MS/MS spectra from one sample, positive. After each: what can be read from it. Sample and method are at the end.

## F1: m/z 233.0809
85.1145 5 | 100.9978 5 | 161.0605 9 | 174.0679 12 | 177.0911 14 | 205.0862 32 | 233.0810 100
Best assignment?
Composition C13H13O4+; not identified further. (p = 0.95). RT = 9.2 min.
Assigned peaks: 233.0810 = precursor | 205.0862 = C12H13O3+ (loss of CO) | 177.0911 = C11H13O2+ (loss of C2O2) | 174.0679 = C11H10O2+• | 161.0605 = C10H9O2+ (loss of C3H4O2)

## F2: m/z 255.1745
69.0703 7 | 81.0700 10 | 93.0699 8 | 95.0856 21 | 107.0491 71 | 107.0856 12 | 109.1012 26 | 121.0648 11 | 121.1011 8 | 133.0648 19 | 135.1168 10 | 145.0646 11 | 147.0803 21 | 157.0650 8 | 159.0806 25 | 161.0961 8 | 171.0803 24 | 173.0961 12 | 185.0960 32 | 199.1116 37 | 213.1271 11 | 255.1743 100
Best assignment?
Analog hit: bakuchiol | C=CC(C)(C=Cc1ccc(O)cc1)CCC=C(C)C | [M+H]+ | delta -2.0157 | -H2. Likely C18H22O, observed as [M+H]+. Most simply two fewer hydrogens (one more ring or double bond), position undetermined. The formula is firmer than the structure. RT = 9.2 min.
Assigned peaks: 255.1743 = precursor | 213.1271 = C15H17O+ (loss of C3H6) | 199.1116 = C14H15O+ (loss of C4H8) | 185.0960 = C13H13O+ (loss of C5H10) | 173.0961 = C12H13O+ (loss of C6H10) | 171.0803 = C12H11O+ (loss of C6H12) | 161.0961 = C11H13O+ (loss of C7H10) | 159.0806 = C11H11O+ (loss of C7H12) | 157.0650 = C11H9O+ (loss of C7H14) | 147.0803 = C10H11O+ | 145.0646 = C10H9O+ | 135.1168 = C10H15+ | 133.0648 = C9H9O+ | 121.1011 = C9H13+ | 121.0648 = C8H9O+ | 109.1012 = C8H13+ | 107.0856 = C8H11+ | 107.0491 = C7H7O+ | 95.0856 = C7H11+ | 93.0699 = C7H9+ | 81.0700 = C6H9+ | 69.0703 = C5H9+

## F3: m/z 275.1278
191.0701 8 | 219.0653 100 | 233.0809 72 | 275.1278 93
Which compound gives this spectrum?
[M+H]+, C16H18O4, C=CC(C)(C)c1cc2cc(OC)c(OC)cc2oc1=O, Rutacultin [level 2]. Class: Phenylpropanoids and polyketides > Coumarins and derivatives. RT = 9.2 min.
Assigned peaks: 275.1278 = precursor | 233.0809 = C13H13O4+ (loss of C3H6) | 219.0653 = C12H11O4+ (loss of C4H8) | 191.0701 = C11H11O3+ (loss of C5H8O)

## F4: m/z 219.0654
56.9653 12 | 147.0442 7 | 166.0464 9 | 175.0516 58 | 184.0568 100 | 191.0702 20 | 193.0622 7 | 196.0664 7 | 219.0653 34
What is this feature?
No annotation. RT = 9.2 min

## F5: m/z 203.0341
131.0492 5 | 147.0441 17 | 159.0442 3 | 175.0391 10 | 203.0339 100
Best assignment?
Likely formula C11H6O4 ([M+H]+, ion C11H7O4+). Class: Coumarins and derivatives. (p = 0.99). RT = 9.3 min.
Possible structures for C11H6O4 [M+H]+ (probability): Bergaptol, O=c1ccc2c(O)c3ccoc3cc2o1 0.10 | Isobergaptol, O=c1ccc2c(O)cc3occc3c2o1 0.09 | O=c1ccc2cc3c(cc2o1)OC1OC31 0.07 | Heratomol, O=c1ccc2cc(O)c3occc3c2o1 0.03 | not listed 0.71
Assigned peaks: 203.0339 = precursor | 175.0391 = C10H7O3+ (loss of CO) | 159.0442 = C10H7O2+ (loss of CO2) | 147.0441 = C9H7O2+ (loss of C2O2) | 131.0492 = C9H7O+ (loss of C2O3)

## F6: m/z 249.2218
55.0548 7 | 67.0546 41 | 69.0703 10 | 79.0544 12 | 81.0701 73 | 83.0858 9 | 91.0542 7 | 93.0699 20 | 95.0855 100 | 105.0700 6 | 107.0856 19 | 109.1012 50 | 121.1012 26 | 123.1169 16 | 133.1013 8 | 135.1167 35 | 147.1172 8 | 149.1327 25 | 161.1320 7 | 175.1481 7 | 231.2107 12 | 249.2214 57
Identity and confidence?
Composition C17H29O+; not identified further. (p = 1.00). RT = 9.4 min.
Assigned peaks: 249.2214 = precursor | 231.2107 = C17H27+ (loss of H2O) | 175.1481 = C13H19+ (loss of C4H10O) | 161.1320 = C12H17+ (loss of C5H12O) | 149.1327 = C11H17+ | 147.1172 = C11H15+ | 135.1167 = C10H15+ | 133.1013 = C10H13+ | 123.1169 = C9H15+ | 121.1012 = C9H13+ | 109.1012 = C8H13+ | 107.0856 = C8H11+ | 105.0700 = C8H9+ | 95.0855 = C7H11+ | 93.0699 = C7H9+ | 91.0542 = C7H7+ | 83.0858 = C6H11+ | 81.0701 = C6H9+ | 79.0544 = C6H7+ | 69.0703 = C5H9+ | 67.0546 = C5H7+ | 55.0548 = C4H7+

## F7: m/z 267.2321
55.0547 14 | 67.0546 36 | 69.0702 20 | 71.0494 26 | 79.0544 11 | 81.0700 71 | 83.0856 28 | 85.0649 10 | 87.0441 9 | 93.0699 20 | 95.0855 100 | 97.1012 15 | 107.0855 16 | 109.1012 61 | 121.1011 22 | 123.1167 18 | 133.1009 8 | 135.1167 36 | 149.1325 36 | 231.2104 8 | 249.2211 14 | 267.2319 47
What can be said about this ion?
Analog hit: FA 16:1 | [M+H]+ | delta +12.0000 | +C. So [M+H]+ of C17H30O2. Treat the relationship as a lead only. RT = 9.4 min.
Assigned peaks: 267.2319 = precursor | 249.2211 = C17H29O+ (loss of H2O) | 231.2104 = C17H27+ (loss of 2 H2O) | 149.1325 = C11H17+ | 135.1167 = C10H15+ | 133.1009 = C10H13+ | 123.1167 = C9H15+ | 121.1011 = C9H13+ | 109.1012 = C8H13+ | 107.0855 = C8H11+ | 97.1012 = C7H13+ | 95.0855 = C7H11+ | 93.0699 = C7H9+ | 85.0649 = C5H9O+ | 83.0856 = C6H11+ | 81.0700 = C6H9+ | 79.0544 = C6H7+ | 71.0494 = C4H7O+ | 69.0702 = C5H9+ | 67.0546 = C5H7+ | 55.0547 = C4H7+

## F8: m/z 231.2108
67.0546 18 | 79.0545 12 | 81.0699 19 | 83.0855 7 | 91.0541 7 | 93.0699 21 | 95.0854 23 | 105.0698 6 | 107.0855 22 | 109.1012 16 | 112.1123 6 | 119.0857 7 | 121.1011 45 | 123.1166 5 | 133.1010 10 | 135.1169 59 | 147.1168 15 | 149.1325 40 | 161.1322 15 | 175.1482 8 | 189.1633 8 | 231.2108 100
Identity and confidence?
Composition C17H27+; not identified further. (p = 1.00). RT = 9.4 min.
Assigned peaks: 231.2108 = precursor | 189.1633 = C14H21+ (loss of C3H6) | 175.1482 = C13H19+ (loss of C4H8) | 161.1322 = C12H17+ (loss of C5H10) | 149.1325 = C11H17+ (loss of C6H10) | 147.1168 = C11H15+ (loss of C6H12) | 135.1169 = C10H15+ (loss of C7H12) | 133.1010 = C10H13+ (loss of C7H14) | 123.1166 = C9H15+ | 121.1011 = C9H13+ | 119.0857 = C9H11+ | 109.1012 = C8H13+ | 107.0855 = C8H11+ | 105.0698 = C8H9+ | 95.0854 = C7H11+ | 93.0699 = C7H9+ | 91.0541 = C7H7+ | 83.0855 = C6H11+ | 81.0699 = C6H9+ | 79.0545 = C6H7+ | 67.0546 = C5H7+

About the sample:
Mass spectrometer: Q Exactive
Preparation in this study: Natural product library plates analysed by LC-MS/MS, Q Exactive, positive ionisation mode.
Study design: A library of natural product samples arranged in multi-well plates was profiled by LC-MS/MS in positive mode on a Q Exactive for GNPS spectral library building. No treatment comparison is designed.
Material: natural product library plate
Method: Q Exactive, positive mode
Project: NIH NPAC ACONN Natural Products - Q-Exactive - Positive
